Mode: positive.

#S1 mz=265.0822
56.0505 3
70.0660 3
72.0817 3
81.0707 2
84.0816 8
86.0972 3
106.0494 4
120.0813 2
122.0718 21
144.0482 5
177.0665 9 C9H9N2O2+ loss of C3H4O3
218.1184 5
219.0773 10 C11H11N2O3+ loss of CH2O2
219.1211 4
221.0563 45 C10H9N2O4+ loss of C2H4O
247.0719 100 C12H11N2O4+ loss of H2O
248.0757 3
265.0828 48 C12H13N2O5+ (precursor)
Assignment: Best ion formula, uncertain: C12H13N2O5+. Estimated probability 0.78. It comes off at 9.9 min.

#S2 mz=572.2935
70.0660 100 C4H8N+
72.0817 48 C4H10N+
84.0452 26 C4H6NO+
84.0815 17 C5H10N+
86.0972 54 C5H12N+
102.0556 80 C4H8NO2+
116.0712 28 C5H10NO2+
118.0868 16 C5H12NO2+
185.0926 66 C8H13N2O3+
195.0773 22 C9H11N2O3+
197.1291 14 C10H17N2O2+
199.1081 11 C9H15N2O3+
213.0877 84 C9H13N2O4+
213.1226 22 C8H15N5O2+•
215.1398 17 C10H19N2O3+
227.1030 26 C10H15N2O4+
324.1201 22 C14H18N3O6+
342.1306 87 C14H20N3O7+
Assignment: C25H42N5O10+; most likely C25H41N5O10 as [M+H]+. No structure assigned. Class: Polypeptides. Estimated probability 0.98. It comes off at 9.9 min.

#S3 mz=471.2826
70.0660 100 C4H8N+
72.0817 15 C4H10N+
84.0815 18 C5H10N+
86.0972 58 C5H12N+
110.0719 10 C5H8N3+
114.0668 6 C4H8N3O+
116.0711 14 C5H10NO2+
129.1027 6 C6H13N2O+
130.0867 7 C6H12NO2+
132.1024 10 C6H14NO2+
183.1498 19 C10H19N2O+
197.1293 8 C10H17N2O2+
199.1084 34 C9H15N2O3+
211.1450 7 C11H19N2O2+
215.1397 17 C10H19N2O3+
227.1032 47 C10H15N2O4+
229.1551 28 C11H21N2O3+
243.1346 13 C11H19N2O4+
Assignment: C22H39N4O7+; most likely C22H38N4O7 as [M+H]+. No structure assigned. Estimated probability 0.99. It comes off at 9.9 min.

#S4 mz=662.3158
70.0661 25 C4H8N+
86.0972 52 C5H12N+
102.0557 45 C4H8NO2+
116.0713 19 C5H10NO2+
120.0662 15 C4H10NO3+
130.0656 24 C9H8N+
159.0922 40 C10H11N2+
183.1136 16 C9H15N2O2+
200.1402 90 C9H18N3O2+
201.1243 13 C9H17N2O3+
211.1085 49 C10H15N2O3+
213.1243 15 C10H17N2O3+
228.1350 100 C10H18N3O3+
288.1363 14 C15H18N3O3+
289.1191 39 C15H17N2O4+
298.1410 19 C13H20N3O5+
340.1517 12 C15H22N3O6+
357.1782 47
Assignment: C30H44N7O10+; most likely C30H43N7O10 as [M+H]+. No structure assigned. Class: Polypeptides. Estimated probability 0.98. It comes off at 9.9 min.
Chance of each structure for C30H43N7O10 [M+H]+: 15% CC(C)CC(NC(=O)C(N)CC(N)=O)C(=O)NC(CCC(=O)O)C(=O)NC(Cc1c[nH]c2ccccc12)C(=O)NC(C(=O)O)C(C)O (in silico); 85% something else

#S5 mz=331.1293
70.0661 11 C4H8N+
72.0817 5 C4H10N+
84.0816 13 C5H10N+
86.0972 9 C5H12N+
94.0659 3
110.0719 4
116.0712 8 C5H10NO2+
122.0606 25 C7H8NO+
130.0867 3
140.0710 71 C7H10NO2+
146.0605 26 C9H8NO+
148.0762 10 C9H10NO+
174.0556 4
190.0505 100 C10H8NO3+
192.0662 11 C10H10NO3+
271.2036 8
313.1199 5 C17H17N2O4+ loss of H2O
331.1297 5 C17H19N2O5+ (precursor)
Assignment: Best ion formula, uncertain: C17H19N2O5+. Estimated probability 0.50. It comes off at 9.9 min.

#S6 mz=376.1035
70.0660 39 C4H8N+
84.0816 31 C5H10N+
86.0972 69
116.0712 45 C5H10NO2+
120.0814 34 C8H10N+
167.0708 20 C9H11O3+
181.0863 20 C10H13O3+
211.0969 21
219.0659 62 C12H11O4+
268.0978 20 C16H14NO3+
284.0923 31 C16H14NO4+ loss of C2H4O4
296.0928 72 C17H14NO4+ loss of CH4O4
312.0875 54 C17H14NO5+ loss of CH2O2 + H2O
314.1034 48 C17H16NO5+ loss of CH2O3
330.0980 47 C17H16NO6+ loss of CH2O2
340.0827 67 C18H14NO6+ loss of 2 H2O
358.0932 100 C18H16NO7+ loss of H2O
376.1039 34 C18H18NO8+ (precursor)
Assignment: Composition C18H18NO8+; not identified further. Estimated probability 0.99. It comes off at 9.9 min.

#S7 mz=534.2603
70.0661 42 C4H8N+
72.0817 50 C4H10N+
84.0816 20 C5H10N+
86.0972 37 C5H12N+
104.0536 51 C4H10NS+
110.0720 15 C5H8N3+
116.0712 19 C5H10NO2+
129.1028 96 C6H13N2O+
129.1391 16 C7H17N2+
146.1657 24 C7H20N3+
147.0446 15 C9H7O2+
157.0977 83 C7H13N2O2+
171.0770 42 C7H11N2O3+
219.0806 73
247.0756 15
272.1252 100 C11H18N3O5+
292.2030 24 C16H26N3O2+
388.1549 16 C16H26N3O6S+
Assignment: C22H40N5O8S+; most likely C22H39N5O8S as [M+H]+. No structure assigned. Class: Carboxylic acids and derivatives. Estimated probability 0.98. It comes off at 9.9 min.

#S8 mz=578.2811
70.0661 37 C4H8N+
72.0817 20 C4H10N+
84.0816 14 C5H10N+
86.0973 21 C5H12N+
110.0720 18 C5H8N3+
116.0713 15 C5H10NO2+
120.0814 9 C8H10N+
129.1028 6 C6H13N2O+
156.0773 7 C6H10N3O2+
159.0921 11 C10H11N2+
213.1243 13 C10H17N2O3+
334.1755 12 C15H25N3NaO4+
338.1697 16
437.2020 12 C18H30N4NaO7+
481.2288 36 C20H34N4NaO8+ loss of C5H7NO
534.2556 19 C23H37N5NaO8+ loss of C2H4O
560.2711 11 C25H39N5NaO8+ loss of H2O
578.2822 100 C25H41N5NaO9+ (precursor)
Assignment: C25H41N5NaO9+; most likely C25H41N5O9 as [M+Na]+. No structure assigned. Class: Polypeptides. Estimated probability 0.94. It comes off at 9.9 min.

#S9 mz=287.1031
69.0708 4 C5H9+
70.0661 5 C4H8N+
79.0551 4 C6H7+
84.0816 11 C5H10N+
86.0972 4
103.0549 24 C8H7+
107.0498 18 C7H7O+
114.0668 7
122.0606 15 C7H8NO+
130.0867 3
131.0496 42 C9H7O+
139.0506 44 C6H7N2O2+
140.0710 37 C7H10NO2+
148.0761 26 C9H10NO+
149.0602 6 C9H9O2+
227.0709 17 C14H11O3+ loss of CH4N2O
241.1188 5
287.1037 100 C15H15N2O4+ (precursor)
Assignment: C15H15N2O4+ fits the precursor and fragments; [M+H]+ of C15H14N2O4. Structure not assigned. It comes off at 9.9 min.

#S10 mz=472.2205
70.0660 100 C4H8N+
72.0817 15 C4H10N+
84.0816 13 C5H10N+
86.0972 36 C5H12N+
110.0719 8 C5H8N3+
114.0668 10 C4H8N3O+
116.0712 12 C5H10NO2+
129.1028 8 C6H13N2O+
130.0868 5 C6H12NO2+
143.0819 12 C6H11N2O2+
153.1027 9 C8H13N2O+
171.0769 25 C7H11N2O3+
181.0978 5 C9H13N2O2+
183.1498 5 C10H19N2O+
188.0714 5 C11H10NO2+
205.0979 11 C11H13N2O2+
256.1450 5 C15H18N3O+
302.1510 38 C16H20N3O3+
Assignment: C23H30N5O6+; most likely C23H29N5O6 as [M+H]+. No structure assigned. Estimated probability 0.97. It comes off at 9.9 min.

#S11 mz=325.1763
70.0661 24 C4H8N+
72.0817 12 C4H10N+
84.0816 50 C5H10N+
86.0972 19 C5H12N+
110.0719 15
114.0668 12
114.0919 100 C6H12NO+
116.0711 19 C5H10NO2+
130.0868 13 C6H12NO2+
136.0761 19 C8H10NO+
148.1125 12 C10H14N+
165.0551 26 C9H9O3+
193.0501 10 C10H9O4+
263.1763 26 C15H23N2O2+ loss of CH2O3
265.0714 14
279.1367 13
307.1680 13 C16H23N2O4+ loss of H2O
325.1779 23 C16H25N2O5+ (precursor)
Assignment: Best ion formula, uncertain: C16H25N2O5+. Estimated probability 0.84. It comes off at 9.9 min.

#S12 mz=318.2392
55.0552 2
60.0453 5 C2H6NO+
70.0660 2
83.0863 7 C6H11+
84.0816 6 C5H10N+
86.0971 30 C5H12N+
87.0560 7 C3H7N2O+
100.1128 4 C6H14N+
118.1232 85 C6H16NO+
128.1075 6 C7H14NO+
159.0922 2
173.1289 100 C8H17N2O2+
188.0712 4
201.1241 4 C9H17N2O3+
213.1969 5 C12H25N2O+
215.1397 5 C10H19N2O3+
231.2074 5 C12H27N2O2+ loss of C3H5NO2
300.2291 21 C15H30N3O3+ loss of H2O
Assignment: C15H32N3O4+; most likely C15H31N3O4 as [M+H]+. No structure assigned. Estimated probability 0.87. It comes off at 9.9 min.

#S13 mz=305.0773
70.0661 14 C4H8N+
72.0453 17 C3H6NO+
72.0817 58
84.0816 13
116.0712 8
118.0504 100 C4H8NO3+
119.0540 13
144.0450 10 C9H6NO+
172.0398 92 C10H6NO2+
188.0713 55 C11H10NO2+
189.0740 22
190.0505 61 C10H8NO3+
199.0509 15 C11H7N2O2+
205.0979 35 C11H13N2O2+ loss of C3O4
206.1014 17
215.0823 20 C12H11N2O2+ loss of C2H2O4
287.0678 11 C14H11N2O5+ loss of H2O
305.0781 94 C14H13N2O6+ (precursor)
Assignment: Ion C14H13N2O6+; neutral C14H12N2O6, RDBE 10; structure open. It comes off at 9.9 min.

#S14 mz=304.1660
55.0553 5 C4H7+
70.0660 4 C4H8N+
72.0453 10
72.0816 73 C4H10N+
84.0816 7 C5H10N+
86.0972 4 C5H12N+
110.0720 3 C5H8N3+
116.0712 2 C5H10NO2+
118.0504 54
127.0871 5 C6H11N2O+
130.0657 2 C9H8N+
146.0607 4 C9H8NO+
159.0921 3 C10H11N2+
172.0399 10
188.0712 100 C11H10NO2+
190.0505 6
205.0979 39 C11H13N2O2+ loss of C5H9NO
215.0826 2
Assignment: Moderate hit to Val-trp, c1cccc2[nH]cc(CC(NC(=O)C(N)C(C)C)C(=O)O)c12; C16H21N3O3 as [M+H]+. The formula is firmer than the structure. Compound class: Carboxylic acids and derivatives. It comes off at 10.0 min.

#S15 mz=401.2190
70.0660 45 C4H8N+
72.0817 37 C4H10N+
84.0816 16 C5H10N+
86.0972 69 C5H12N+
110.0719 8 C5H8N3+
116.0712 22 C5H10NO2+
129.1027 8 C6H13N2O+
130.0656 20 C9H8N+
143.1183 12 C7H15N2O+
159.0921 32 C10H11N2+
170.0605 77 C11H8NO+
171.1133 13 C8H15N2O2+
185.1655 15 C10H21N2O+
215.1397 100 C10H19N2O3+
225.1240 9 C11H17N2O3+
239.1184 10 C15H15N2O+
256.1457 9 C15H18N3O+
384.1930 11 C21H26N3O4+ loss of NH3
Assignment: C21H29N4O4+; most likely C21H28N4O4 as [M+H]+. No structure assigned. Estimated probability 1.00. It comes off at 10.0 min.
Chance of each structure for C21H28N4O4 [M+H]+: 43% CC(C)C(NC(=O)C1CCCN1C(=O)C(N)Cc1c[nH]c2ccccc12)C(=O)O; 3% CC(C)C(NC(=O)C(N)Cc1c[nH]c2ccccc12)C(=O)N1CCCC1C(=O)O; 54% something else

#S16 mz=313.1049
70.0660 4
72.0817 3
84.0816 5
86.0972 2
106.0404 2 C5H4N3+
108.0563 7 C5H6N3+
110.0719 3
116.0712 3
120.0450 29 C7H6NO+
120.0813 38
166.0868 3
176.0572 90 C7H6N5O+ (*Cc1cnc2[nH]c(N)nc(=O)c2n1)
177.0649 3
194.0679 5 C7H8N5O2+
269.1154 12 C13H13N6O+ loss of CO2
295.0945 100 C14H11N6O2+ loss of H2O
296.0975 4
313.1052 89 C14H13N6O3+ (precursor)
Assignment: Pteroic acid, C14H12N6O3, [M+H]+, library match (level 2). SMILES Nc1nc(=O)c2nc(CNc3ccc(C(=O)O)cc3)cnc2[nH]1. Belongs to Pteridines and derivatives. It comes off at 10.0 min.

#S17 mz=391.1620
70.0661 32 C4H8N+
72.0817 17 C4H10N+
84.0816 29 C5H10N+
86.0972 24 C5H12N+
110.0719 15 C5H8N3+
114.0668 18 C4H8N3O+
116.0712 22 C5H10NO2+
130.0504 15 C5H8NO3+
130.0656 21 C9H8N+
132.0813 33 C9H10N+
149.0238 89 C8H5O3+
159.0920 18 C10H11N2+
181.0502 20 C9H9O4+
188.0713 100 C11H10NO2+
205.0979 65 C11H13N2O2+
216.1140 38 C12H14N3O+
244.1090 19 C13H14N3O2+
262.1196 28 C13H16N3O3+
Assignment: C18H23N4O6+; most likely C18H22N4O6 as [M+H]+. No structure assigned. Estimated probability 1.00. It comes off at 10.0 min.
Chance of each structure for C18H22N4O6 [M+H]+: 9% NC(CCC(=O)NCC(=O)NC(Cc1c[nH]c2ccccc12)C(=O)O)C(=O)O (in silico); 6% NC(CCC(=O)O)C(=O)NCC(=O)NC(Cc1c[nH]c2ccccc12)C(=O)O; 4% NCC(=O)NC(Cc1c[nH]c2ccccc12)C(=O)NC(CCC(=O)O)C(=O)O; 3% NCC(=O)NC(CCC(=O)O)C(=O)NC(Cc1c[nH]c2ccccc12)C(=O)O; 78% something else

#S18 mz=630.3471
70.0660 11 C4H8N+
72.0816 10 C4H10N+
84.0452 13 C4H6NO+
86.0972 28 C5H12N+
89.0717 9 C3H9N2O+
101.0716 42 C4H9N2O+
132.1024 14 C6H14NO2+
159.0769 32 C6H11N2O3+
187.0719 100 C7H11N2O4+
197.1291 8 C10H17N2O2+
200.1036 60 C8H14N3O3+
200.1399 10 C9H18N3O2+
213.0878 12 C9H13N2O4+
214.1557 10 C10H20N3O2+
240.0985 8 C10H14N3O4+
258.1093 53 C10H16N3O5+
275.1359 22 C10H19N4O5+
386.1682 14 C15H24N5O7+
Assignment: C27H48N7O10+; most likely C27H47N7O10 as [M+H]+. No structure assigned. Class: Carboxylic acids and derivatives. Estimated probability 0.97. It comes off at 10.0 min.

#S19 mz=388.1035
89.0603 30 C4H9O2+
133.0862 16
162.0551 100 C9H8NO2+
165.0547 18 C9H9O3+
177.1126 3
188.0346 5 C10H6NO3+
191.0341 21 C10H7O4+
209.0448 16 C10H9O5+
266.0816 3
280.0973 2
282.0768 6 C16H12NO4+
306.0767 4 C18H12NO4+ loss of CH6O4
308.0924 4 C18H14NO4+ loss of CH4O4
310.0716 5 C17H12NO5+ loss of C2H6O3
311.0793 9
324.0873 5 C18H14NO5+ loss of CH2O2 + H2O
334.0715 8 C19H12NO5+ loss of 3 H2O
352.0822 8 C19H14NO6+ loss of 2 H2O
Assignment: C19H18NO8+; most likely C19H17NO8 as [M+H]+. No structure assigned. Estimated probability 0.90. It comes off at 10.0 min.

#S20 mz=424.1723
70.0659 2
84.0451 12 C4H6NO+
86.0971 2
102.0555 6 C4H8NO2+
120.0811 100 C8H10N+
130.0501 16 C5H8NO3+
131.0494 3
149.0600 4 C9H9O2+
166.0865 98 C9H12NO2+
167.0902 2
168.0658 3
186.0917 18 C12H12NO+
196.0609 2
232.0971 14 C13H14NO3+
241.0823 4 C10H13N2O5+
242.0660 2
278.1028 12 C14H16NO5+
295.1294 6 C14H19N2O5+
Assignment: C19H26N3O8+; most likely C19H25N3O8 as [M+H]+. No structure assigned. Class: Carboxylic acids and derivatives. Estimated probability 1.00. It comes off at 10.0 min.
Chance of each structure for C19H25N3O8 [M+H]+: 17% NC(CCC(=O)NC(CCC(=O)NC(Cc1ccccc1)C(=O)O)C(=O)O)C(=O)O (in silico); 3% NC(CCC(=O)NC(CCC(=O)O)C(=O)NC(Cc1ccccc1)C(=O)O)C(=O)O (in silico); 80% something else

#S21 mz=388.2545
87.0448 4
89.0603 100 C4H9O2+
133.0861 68 C6H13O3+
162.0551 56 C9H8NO2+
163.0587 2
165.0548 11 C9H9O3+
177.1124 16 C8H17O4+
188.0346 2
191.0342 14
209.0448 7
282.0767 3
308.0924 3
310.0716 3
311.0793 5
324.0873 3
334.0715 4
352.0822 8
371.2281 4 C16H35O9+ loss of NH3
Assignment: Composition C16H38NO9+; not identified further. Class: Organooxygen compounds. Estimated probability 0.99. It comes off at 10.0 min.

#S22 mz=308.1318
70.0661 5 C4H8N+
84.0816 5 C5H10N+
86.0972 3 C5H12N+
110.0719 2
116.0712 3 C5H10NO2+
126.0377 20 C6H8NS+
137.0350 11
139.0216 5 C7H7OS+
146.0275 3 C5H8NO2S+
163.1122 5 C11H15O+
165.0374 24 C9H9OS+
170.0276 4 C7H8NO2S+
206.0642 16 C11H12NOS+
211.0432 2 C10H11O3S+ loss of C6H11N
252.0697 15 C12H14NO3S+ loss of C4H8
262.1277 3 C15H20NOS+ loss of CH2O2
291.0444 2
308.1324 100 C16H22NO3S+ (precursor)
Assignment: Level 4: C16H21NO3S | [M+H]+. It comes off at 10.0 min.

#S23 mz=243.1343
84.0452 26 C4H6NO+
84.0815 2
86.0972 100 C5H12N+
86.1178 1
113.0715 3
119.0862 2
123.0445 2
129.0663 14 C5H9N2O2+
141.0663 15 C6H9N2O2+
152.1073 2
161.0966 2
165.0917 1
179.1070 2
189.0918 2
197.1291 96 C10H17N2O2+ loss of CH2O2
198.1322 2
225.1241 39 C11H17N2O3+ loss of H2O
243.1346 2 C11H19N2O4+ (precursor)
Assignment: C11H19N2O4+; most likely C11H18N2O4 as [M+H]+. No structure assigned. Class: Carboxylic acids and derivatives. Estimated probability 0.84. It comes off at 10.1 min.
Chance of each structure for C11H18N2O4 [M+H]+: 7% 3-(5-butan-2-yl-3,6-dioxopiperazin-2-yl)propanoic acid, CCC(C)C1NC(=O)C(CCC(=O)O)NC1=O; 6% PyroglutamylIsoleucine, CCC(C)C(NC(=O)C1CCC(=O)N1)C(=O)O; 5% Pyroglutamylleucine, CC(C)CC(NC(=O)C1CCC(=O)N1)C(=O)O; 82% something else

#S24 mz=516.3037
70.0661 26 C4H8N+
72.0817 27 C4H10N+
84.0816 18 C5H10N+
86.0972 100 C5H12N+
110.0719 9 C5H8N3+
116.0712 14 C5H10NO2+
120.0813 5 C8H10N+
129.1026 5 C6H13N2O+
130.0869 8 C6H12NO2+
143.1184 46 C7H15N2O+
171.1133 53 C8H15N2O2+
187.0722 9 C7H11N2O4+
187.1085 6 C8H15N2O3+
201.1242 48 C9H17N2O3+
214.1551 5
229.1190 12 C10H17N2O4+
231.1708 8 C11H23N2O3+
286.1409 54 C12H20N3O5+
Assignment: C23H42N5O8+; most likely C23H41N5O8 as [M+H]+. No structure assigned. Estimated probability 0.99. It comes off at 10.1 min.

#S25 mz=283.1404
70.0660 88 C4H8N+
84.0816 12 C5H10N+
86.0972 4 C5H12N+
89.0604 100 C4H9O2+
110.0719 4
116.0712 75 C5H10NO2+
121.0291 4
133.0864 41 C6H13O3+
134.0971 5 C9H12N+
168.0774 21 C7H10N3O2+
177.1131 6 C8H17O4+
195.1126 5
220.1087 32 C11H14N3O2+ loss of CH5NO2
237.1242 7
247.1189 8
248.1037 13 C12H14N3O3+ loss of H2O + NH3
265.1306 23 C12H17N4O3+ loss of H2O
283.1400 5 C12H19N4O4+ (precursor)
Assignment: Composition C12H19N4O4+; not identified further. Class: Carboxylic acids and derivatives. Estimated probability 0.93. It comes off at 10.1 min.

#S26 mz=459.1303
70.0660 11 C4H8N+
72.0816 23 C4H10N+
74.0609 8 C3H8NO+
84.0815 6 C5H10N+
86.0971 20 C5H12N+
104.1076 3
110.0718 5 C5H8N3+
114.0668 3
116.0711 8 C5H10NO2+
129.1027 3
182.0500 58
184.0739 3
208.0292 100
209.0926 11 C10H13N2O3+
215.1396 3
227.1031 14 C10H15N2O4+
280.1664 3
327.0879 28
Assignment: C16H23N6O8S+; most likely C16H22N6O8S as [M+H]+. No structure assigned. Class: Purine nucleosides. Estimated probability 0.95. It comes off at 10.1 min.
Chance of each structure for C16H22N6O8S [M+H]+: 44% CSc1nc(NC(=O)NC(C(=O)O)C(C)O)c2ncn(C3OC(CO)C(O)C3O)c2n1; 4% CSc1nc(N(C(N)=O)C(C(=O)O)C(C)O)c2ncn(C3OC(CO)C(O)C3O)c2n1; 52% something else

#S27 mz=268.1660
69.0708 15 C5H9+
70.0661 2
72.0816 1
84.0815 3
86.0973 1
90.0557 16 C3H8NO2+
107.9943 1
110.0719 1
114.0668 2
132.0772 100 C4H10N3O2+
133.0808 1
136.0622 1
137.0965 6 C9H13O+
250.1562 7 C13H20N3O2+ loss of H2O
268.1666 26 C13H22N3O3+ (precursor)
Assignment: C13H22N3O3+; most likely C13H21N3O3 as [M+H]+. No structure assigned. Class: Carboxylic acids and derivatives. Estimated probability 0.75. It comes off at 10.1 min.

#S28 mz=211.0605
69.0708 22
84.0816 11
91.0550 9 C7H7+
95.0499 24 C6H7O+
97.0655 13 C6H9O+
105.0341 25 C7H5O+
113.0603 12 C6H9O2+ loss of C4H2O3
121.0653 43 C8H9O+ loss of C2H2O4
123.0446 31 C7H7O2+ loss of C3H4O3
133.1017 14
147.1174 16
148.1125 13
149.0602 100 C9H9O2+ loss of CH2O3
165.1280 9
167.0709 18 C9H11O3+ loss of CO2
175.1124 11
181.0865 9
193.1230 16
Assignment: Precursor ion composition C10H11O5+; no structure assigned. It comes off at 10.1 min.

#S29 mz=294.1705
70.0660 40 C4H8N+
72.0817 25 C4H10N+
84.0451 16 C4H6NO+
84.0815 71 C5H10N+
86.0972 32 C5H12N+
99.0446 15 C5H7O2+
110.0719 28
116.0711 25 C5H10NO2+
120.0813 25 C8H10N+
150.0918 19 C9H12NO+
162.0917 45 C10H12NO+
230.1543 32 C15H20NO+ loss of CH2O2 + H2O
248.1644 20
251.0968 55
258.1496 55 C16H20NO2+ loss of 2 H2O
276.1604 90 C16H22NO3+ loss of H2O
277.0765 43
294.1715 100 C16H24NO4+ (precursor)
Assignment: Composition C16H24NO4+; not identified further. Estimated probability 1.00. It comes off at 10.1 min.

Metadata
Source given for the study: C57BL/6
Mass spectrometer: Q-Exactive
Study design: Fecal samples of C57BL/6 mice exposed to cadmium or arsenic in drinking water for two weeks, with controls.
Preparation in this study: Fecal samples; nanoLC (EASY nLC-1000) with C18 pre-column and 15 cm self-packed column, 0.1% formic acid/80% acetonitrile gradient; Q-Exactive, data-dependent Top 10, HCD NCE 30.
Method: nanoLC Q-Exactive positive DDA
Project: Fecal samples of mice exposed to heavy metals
